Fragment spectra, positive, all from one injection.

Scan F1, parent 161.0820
Strong (over 25%): 161.0821 [precursor]; 120.0556 [C6H6N3+]; 93.0447 [C5H5N2+]; 121.0633 [C6H7N3+•]; 96.0443 | Weak (up to 25%): 119.0603 [C7H7N2+]; 95.0603 [C5H7N2+]; 134.0712 [C7H8N3+]; 79.0292 [C4H3N2+]; 111.0552
Interpretation: Composition C8H9N4+; not identified further. Eluted at 24 s.

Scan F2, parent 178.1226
Strong (over 25%): 178.1226 [precursor]; 119.0492 [C8H7O+] | Weak (up to 25%): 91.0542 [C7H7+]; 125.0188; 154.9358
Interpretation: Composition C11H16NO+; not identified further. Eluted at 39 s.
Chance of each structure for C11H16NO [M]+: trimethyl(phenacyl)azanium, C[N+](C)(C)CC(=O)c1ccccc1 18%; (2-formylphenyl)methyl-trimethylazanium, C[N+](C)(C)Cc1ccccc1C=O 5%; [(E)-2-(4-hydroxyphenyl)ethenyl]-trimethylazanium, C[N+](C)(C)C=Cc1ccc(O)cc1 5%; none of these 72%

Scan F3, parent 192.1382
Strong (over 25%): 192.1382 [precursor]; 133.0648 [C9H9O+] | Weak (up to 25%): 128.0192; 105.0699 [C8H9+]; 146.0300; 123.9645; 100.0244; 105.0034; 116.1068; 110.0090
Interpretation: Composition C12H18NO+; not identified further. Eluted at 40 s.

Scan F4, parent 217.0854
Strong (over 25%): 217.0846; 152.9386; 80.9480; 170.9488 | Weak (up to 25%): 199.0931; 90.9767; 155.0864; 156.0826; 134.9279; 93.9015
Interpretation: Not annotated. Eluted at 42 s.

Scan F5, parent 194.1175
Strong (over 25%): 194.1176 [precursor]; 135.0441 [C8H7O2+] | Weak (up to 25%): 170.9730; 141.9704; 142.9783; 116.0019; 130.0168; 153.0719; 107.0492 [C7H7O+]; 88.9911
Interpretation: Composition C11H16NO2+; not identified further. Eluted at 42 s.

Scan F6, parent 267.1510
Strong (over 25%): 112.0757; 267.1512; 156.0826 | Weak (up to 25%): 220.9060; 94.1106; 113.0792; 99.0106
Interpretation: Unassigned. Eluted at 60 s.

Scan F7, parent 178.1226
Strong (over 25%): 178.1226 [precursor]; 119.0491 [C8H7O+] | Weak (up to 25%): 91.0542 [C7H7+]; 150.0266; 113.9643; 150.0148; 88.0213; 131.9747
Interpretation: Composition C11H16NO+; not identified further. Eluted at 125 s.
Chance of each structure for C11H16NO [M]+: trimethyl(phenacyl)azanium, C[N+](C)(C)CC(=O)c1ccccc1 31%; none of these 69%

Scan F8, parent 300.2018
Strong (over 25%): 89.0598 [C4H9O2+]; 133.0860 [C6H13O3+]; 283.1753 [C12H27O7+] | Weak (up to 25%): 177.1124; 195.1229 [C8H19O5+]; 283.1443; 107.0704; 239.1479; 151.0964; 282.2070
Interpretation: [M+NH4]+ of C12H26O7: Hexaethylene glycol, OCCOCCOCCOCCOCCOCCO. Likely class: Organooxygen compounds. Eluted at 176 s.
Chance of each structure for C12H26O7 [M+NH4]+: Hexaethylene glycol, OCCOCCOCCOCCOCCOCCO 95%; none of these 5%

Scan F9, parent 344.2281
Strong (over 25%): 89.0598 [C4H9O2+]; 133.0860 [C6H13O3+]; 327.2018 [C14H31O8+] | Weak (up to 25%): 177.1123 [C8H17O4+]; 283.1753; 239.1493; 221.1395; 87.0443; 107.0704; 325.8681
Interpretation: [M+NH4]+ of C14H30O8: heptaethylene glycol, OCCOCCOCCOCCOCCOCCOCCO. Likely class: Organooxygen compounds. Eluted at 198 s.
Chance of each structure for C14H30O8 [M+NH4]+: heptaethylene glycol, OCCOCCOCCOCCOCCOCCOCCO 96%; none of these 4%

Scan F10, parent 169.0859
Strong (over 25%): 109.0649 [C7H9O+]; 111.0442 [C6H7O2+]; 123.0805 [C8H11O+]; 81.0701 [C6H9+]; 169.0861 [precursor]; 127.0754 [C7H11O2+] | Weak (up to 25%): 151.0756 [C9H11O2+]; 86.9558; 99.0805 [C6H11O+]; 79.0545 [C6H7+]
Interpretation: Ion C9H13O3+, likely [M+H]+ of C9H12O3; structure open. Eluted at 199 s.
Chance of each structure for C9H12O3 [M+H]+: 3-methyl-2-(3-oxobutyl)-2H-furan-5-one, CC(=O)CCC1OC(=O)C=C1C 27%; 3,5-dimethyl-5-(2-oxopropyl)furan-2-one, CC(=O)CC1(C)C=C(C)C(=O)O1 14%; CC(=O)CCC1=C(C)COC1=O (in silico) 5%; none of these 54%

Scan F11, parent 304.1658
Strong (over 25%): 304.1656 [precursor]; 287.1393 [C16H19N2O3+] | Weak (up to 25%): 189.1025 [C11H13N2O+]; 177.1027; 231.1122; 161.0713; 286.1843; 259.1438; 174.0782; 188.1181
Interpretation: Composition C16H22N3O3+; not identified further. Eluted at 212 s.

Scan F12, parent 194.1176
Strong (over 25%): 194.1177 [precursor]; 135.0441 [C8H7O2+] | Weak (up to 25%): 107.0492 [C7H7O+]; 110.0601 [C6H8NO+]; 111.9684; 170.9733; 176.1439; 141.9706; 142.9783; 159.1170
Interpretation: Composition C11H16NO2+; not identified further. Eluted at 214 s.

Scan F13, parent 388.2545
Strong (over 25%): 89.0598 [C4H9O2+]; 133.0860 [C6H13O3+]; 371.2275 [C16H35O9+] | Weak (up to 25%): 177.1121 [C8H17O4+]; 140.0683; 388.2568 [precursor]; 87.0442; 131.0702; 221.1378; 327.1984
Interpretation: [M+NH4]+ of C16H34O9: Octaethylene glycol, OCCOCCOCCOCCOCCOCCOCCOCCO. Eluted at 215 s.
Chance of each structure for C16H34O9 [M+NH4]+: Octaethylene glycol, OCCOCCOCCOCCOCCOCCOCCOCCO 90%; none of these 10%

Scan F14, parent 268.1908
Strong (over 25%): 268.1910 [precursor]; 124.1122 [C8H14N+] | Weak (up to 25%): 250.1804 [C15H24NO2+]; 84.0809; 250.2168; 232.1696; 140.1071; 122.0960; 82.0654; 119.0855
Interpretation: Ion C15H26NO3+, likely [M+H]+ of C15H25NO3; structure open. Eluted at 220 s.

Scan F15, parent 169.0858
Strong (over 25%): 109.0648 [C7H9O+]; 123.0804 [C8H11O+]; 111.0440 [C6H7O2+]; 81.0700 [C6H9+] | Weak (up to 25%): 169.0869 [precursor]; 127.0753 [C7H11O2+]; 151.0754 [C9H11O2+]; 86.9558; 79.0543 [C6H7+]; 99.0805 [C6H11O+]
Interpretation: Composition C9H13O3+; not identified further. Eluted at 236 s.
Chance of each structure for C9H12O3 [M+H]+: 3-methyl-2-(3-oxobutyl)-2H-furan-5-one, CC(=O)CCC1OC(=O)C=C1C 18%; Epoxyoxophorone, CC1(C)CC(=O)C2OC2(C)C1=O 4%; 2-(3-oxobutyl)cyclopentane-1,3-dione, CC(=O)CCC1C(=O)CCC1=O 3%; CC(=O)CCC1=C(C)COC1=O (in silico) 3%; none of these 72%

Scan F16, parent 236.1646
Strong (over 25%): 236.1647 [precursor]; 218.1543 [C14H20NO+] | Weak (up to 25%): 114.0914 [C6H12NO+]; 219.1376 [C14H19O2+]; 162.1277 [C11H16N+]; 208.1699 [C13H22NO+]; 105.0699 [C8H9+]; 152.1072 [C9H14NO+]; 190.1229 [C12H16NO+]; 96.0804 [C6H10N+]
Interpretation: Composition C14H22NO2+; not identified further. Eluted at 242 s.

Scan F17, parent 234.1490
Strong (over 25%): 160.1122 [C11H14N+]; 234.1492 [precursor] | Weak (up to 25%): 202.1228 [C13H16NO+]; 117.0698 [C9H9+]; 143.0856 [C11H11+]; 210.9510; 216.1754; 84.9601; 228.9605; 193.0837
Interpretation: Composition C14H20NO2+; not identified further. Eluted at 254 s.

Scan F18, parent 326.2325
Strong (over 25%): 326.2340 [precursor]; 124.1121 [C8H14N+] | Weak (up to 25%): 308.2226 [C18H30NO3+]; 82.0654 [C5H8N+]; 107.0858 [C8H11+]; 308.1903; 93.0702 [C7H9+]; 168.1382 [C10H18NO+]; 290.2130; 294.1466
Interpretation: Ion C18H32NO4+, likely [M+H]+ of C18H31NO4; structure open. Eluted at 266 s.

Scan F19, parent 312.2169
Strong (over 25%): 312.2187 [precursor] | Weak (up to 25%): 294.2068 [C17H28NO3+]; 196.0967 [C10H14NO3+]; 292.1907; 226.1440 [C12H20NO3+]; 88.0394 [C3H6NO2+]; 288.9279; 150.0921 [C9H12NO+]; 126.0554 [C6H8NO2+]; 95.0857 [C7H11+]
Interpretation: Composition C17H30NO4+; not identified further. Eluted at 270 s.

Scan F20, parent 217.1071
Strong (over 25%): 155.0703 [C8H11O3+]; 173.0809 [C8H13O4+]; 217.1071 [precursor]; 111.0441 [C6H7O2+]; 129.0546 [C6H9O3+] | Weak (up to 25%): 83.0493 [C5H7O+]; 101.0598 [C5H9O2+]; 89.0597 [C4H9O2+]; 199.0962 [C10H15O4+]; 127.0755 [C7H11O2+]
Interpretation: Composition C10H17O5+; not identified further. Eluted at 276 s.

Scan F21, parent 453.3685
Strong (over 25%): 453.3688 [precursor]; 143.1180 [C7H15N2O+] | Weak (up to 25%): 385.3069 [C21H41N2O4+]; 349.2849 [C21H37N2O2+]; 84.0809 [C5H10N+]; 114.0914 [C6H12NO+]; 367.2964 [C21H39N2O3+]; 131.1179 [C6H15N2O+]; 331.2726; 211.1811 [C12H23N2O+]
Interpretation: Composition C26H49N2O4+; not identified further. Eluted at 279 s.

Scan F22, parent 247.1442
Strong (over 25%): 247.1445 [precursor]; 215.1181 [C13H15N2O+] | Weak (up to 25%): 173.1074 [C11H13N2+]; 124.0869; 187.1237; 174.1146; 182.9549; 159.1166; 200.9655; 159.0912
Interpretation: Composition C14H19N2O2+; not identified further. Eluted at 291 s.

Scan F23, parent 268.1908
Strong (over 25%): 268.1909 [precursor] | Weak (up to 25%): 195.1382 [C12H19O2+]; 221.1540 [C14H21O2+]; 177.1272 [C12H17O+]; 233.1536 [C15H21O2+]; 250.1803 [C15H24NO2+]; 193.1580 [C13H21O+]; 119.0852 [C9H11+]; 205.1581 [C14H21O+]; 133.1008 [C10H13+]
Interpretation: Composition C15H26NO3+; not identified further. Eluted at 307 s.

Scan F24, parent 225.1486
Strong (over 25%): 99.0441 [C5H7O2+]; 183.1380 [C11H19O2+]; 167.1067 [C10H15O2+]; 107.0855 [C8H11+]; 207.1380 [C13H19O2+]; 109.0648 [C7H9O+] | Weak (up to 25%): 225.1492 [precursor]; 149.0960 [C10H13O+]; 123.0805 [C8H11O+]; 121.1011 [C9H13+]
Interpretation: Composition C13H21O3+; not identified further. Eluted at 311 s.

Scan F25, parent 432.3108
Strong (over 25%): 432.3112 [precursor]; 414.3011 [C26H40NO3+] | Weak (up to 25%): 212.1435 [C15H18N+]; 214.1591 [C15H20N+]; 160.1122 [C11H14N+]; 158.0966 [C11H12N+]; 188.1431 [C13H18N+]; 215.1670 [C15H21N+•]; 226.1591 [C16H20N+]; 396.2888 [C26H38NO2+]
Interpretation: Composition C26H42NO4+; not identified further. Eluted at 312 s.

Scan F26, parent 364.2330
Strong (over 25%): 98.0964 [C6H12N+]; 364.2348 [precursor]; 202.1437 [C10H20NO3+] | Weak (up to 25%): 260.1861 [C13H26NO4+]; 156.1384 [C9H18NO+]; 87.0441 [C4H7O2+]; 81.0701 [C6H9+]; 144.1022; 100.1121; 126.0918
Interpretation: Composition C17H34NO7+; not identified further. Likely class: Carboxylic acids and derivatives. Eluted at 317 s.

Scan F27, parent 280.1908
Strong (over 25%): 280.1910 [precursor]; 138.0914 [C8H12NO+] | Weak (up to 25%): 252.1958 [C15H26NO2+]; 182.0813 [C9H12NO3+]; 220.0607; 262.1801 [C16H24NO2+]; 109.1013 [C8H13+]; 166.1227 [C10H16NO+]; 219.0571; 218.1904 [C15H24N+]
Interpretation: Composition C16H26NO3+; not identified further. Eluted at 318 s.

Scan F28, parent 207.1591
Strong (over 25%): 89.0598 [C4H9O2+] | Weak (up to 25%): 133.0862 [C6H13O3+]; 101.0962 [C6H13O+]; 151.0968 [C6H15O4+]; 149.0957; 83.0858 [C6H11+]; 189.1275; 107.0707; 119.0854; 145.1225
Interpretation: [M+H]+ of C10H22O4: Triethylene glycol monobutyl ether, CCCCOCCOCCOCCO. Likely class: Organooxygen compounds. Eluted at 320 s.
Chance of each structure for C10H22O4 [M+H]+: Triethylene glycol monobutyl ether, CCCCOCCOCCOCCO 96%; none of these 4%

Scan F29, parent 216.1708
Strong (over 25%): 216.1710 [precursor]; 156.1496 [C8H18N3+]; 114.1278 [C7H16N+] | Weak (up to 25%): 97.1013 [C7H13+]; 157.1223 [C9H17O2+]; 156.1382 [C9H18NO+]; 157.1340 [C8H17N2O+]; 139.1228 [C8H15N2+]; 92.9497; 199.1443
Interpretation: Ion C10H22N3O2+, likely [M+H]+ of C10H21N3O2; structure open. Likely class: Carboxylic acids and derivatives. Eluted at 324 s.

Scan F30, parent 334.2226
Strong (over 25%): 190.1075 [C8H16NO4+]; 316.2128 [C16H30NO5+]; 109.1015 [C8H13+]; 298.2012 [C16H28NO4+] | Weak (up to 25%): 110.0600 [C6H8NO+]; 182.1542 [C11H20NO+]; 97.0649 [C6H9O+]; 113.0601 [C6H9O2+]; 293.1355; 94.0652 [C6H8N+]
Interpretation: Ion C16H32NO6+, likely [M+H]+ of C16H31NO6; structure open. Eluted at 386 s.

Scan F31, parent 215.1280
Strong (over 25%): 123.0804 [C8H11O+]; 97.0648 [C6H9O+]; 121.1012 [C9H13+] | Weak (up to 25%): 215.1279 [precursor]; 95.0856 [C7H11+]; 99.0441 [C5H7O2+]; 109.1013 [C8H13+]; 137.0959 [C9H13O+]; 79.0545 [C6H7+]; 125.0597
Interpretation: Composition C11H19O4+; not identified further. Eluted at 396 s.

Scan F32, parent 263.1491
Strong (over 25%): 101.0233 [C4H5O3+]; 159.0654 [C7H11O4+]; 91.0754 [C4H11O2+] | Weak (up to 25%): 191.0917 [C8H15O5+]; 173.0806 [C8H13O4+]; 119.0339 [C4H7O4+]; 245.1536; 175.1120; 217.1599; 245.1170
Interpretation: Ion C12H23O6+, likely [M+H]+ of C12H22O6; structure open. Eluted at 398 s.
Chance of each structure for C12H22O6 [M+H]+: bis(2-methoxypropyl) butanedioate, COC(C)COC(=O)CCC(=O)OCC(C)OC 9%; bis(3-methoxypropyl) butanedioate, COCCCOC(=O)CCC(=O)OCCCOC (in silico) 6%; bis(1-methoxypropan-2-yl) butanedioate, COCC(C)OC(=O)CCC(=O)OC(C)COC (in silico) 3%; none of these 82%

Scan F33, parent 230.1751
Strong (over 25%): 195.1380 [C12H19O2+]; 177.1274 [C12H17O+]; 137.0961 [C9H13O+]; 121.1012 [C9H13+] | Weak (up to 25%): 149.1326 [C11H17+]; 213.1486 [C12H21O3+]; 109.1012 [C8H13+]; 119.0857 [C9H11+]; 111.0804 [C7H11O+]; 135.1169 [C10H15+]
Interpretation: Ion C12H24NO3+, likely [M+NH4]+ of C12H20O3; structure open. Eluted at 409 s.

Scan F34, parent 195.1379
Strong (over 25%): 137.0961 [C9H13O+]; 121.1012 [C9H13+]; 195.1381 [precursor]; 177.1274 [C12H17O+] | Weak (up to 25%): 149.1326 [C11H17+]; 119.0856 [C9H11+]; 107.0855 [C8H11+]; 109.1012 [C8H13+]; 111.0805 [C7H11O+]; 93.0699 [C7H9+]
Interpretation: Composition C12H19O2+; not identified further. Eluted at 411 s.

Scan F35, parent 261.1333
Strong (over 25%): 99.0076 [C4H3O3+]; 117.0181 [C4H5O4+]; 189.0759 [C8H13O5+]; 157.0497 [C7H9O4+] | Weak (up to 25%): 91.0754 [C4H11O2+]; 237.9095; 113.0237 [C5H5O3+]; 201.1271; 159.1170; 254.7564
Interpretation: Ion C12H21O6+, likely [M+H]+ of C12H20O6; structure open. Eluted at 412 s.

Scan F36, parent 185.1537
Strong (over 25%): 123.1168 [C9H15+]; 84.9598 | Weak (up to 25%): 109.1012 [C8H13+]; 85.0649 [C5H9O+]; 167.1431 [C11H19O+]; 162.0074; 102.9703; 143.9969; 107.0856 [C8H11+]; 149.1324 [C11H17+]
Interpretation: Ion C11H21O2+, likely [M+H]+ of C11H20O2; structure open. Eluted at 440 s.
Chance of each structure for C11H20O2 [M+H]+: delta-Undecalactone, CCCCCCC1CCCC(=O)O1 6%; 1-(2-hydroxy-2,6,6-trimethylcyclohexyl)ethanone, CC(=O)C1C(C)(C)CCCC1(C)O 5%; none of these 89%

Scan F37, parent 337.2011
Strong (over 25%): 337.1999 [precursor]; 235.1328 [C14H19O3+]; 97.0285 [C5H5O2+]; 151.0752 [C9H11O2+]; 320.1936; 274.1887 | Weak (up to 25%): 207.1381 [C13H19O2+]; 319.1912 [C19H27O4+]; 232.1781; 123.0803 [C8H11O+]
Interpretation: Composition C19H29O5+; not identified further. Eluted at 443 s.

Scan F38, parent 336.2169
Strong (over 25%): 273.1851 [C18H25O2+]; 319.1909 [C19H27O4+]; 231.1745 [C16H23O+]; 301.1801 [C19H25O3+]; 336.2181 [precursor]; 319.1539 | Weak (up to 25%): 301.1438; 229.1594 [C16H21O+]; 255.1745 [C18H23O+]; 259.1703 [C17H23O2+]
Interpretation: Composition C19H30NO4+; not identified further. Eluted at 443 s.

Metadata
Source given for the study: environmental samples
Instrument: Q Exactive
Study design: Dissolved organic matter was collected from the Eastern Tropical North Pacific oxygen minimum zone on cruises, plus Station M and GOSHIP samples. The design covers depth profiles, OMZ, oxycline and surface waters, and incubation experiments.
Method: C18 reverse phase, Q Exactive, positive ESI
Extract: solid phase extraction (PPL), methanol
Material: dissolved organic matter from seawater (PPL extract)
Setting: oxycline
Study: Lab ETNP 2017 and 2018
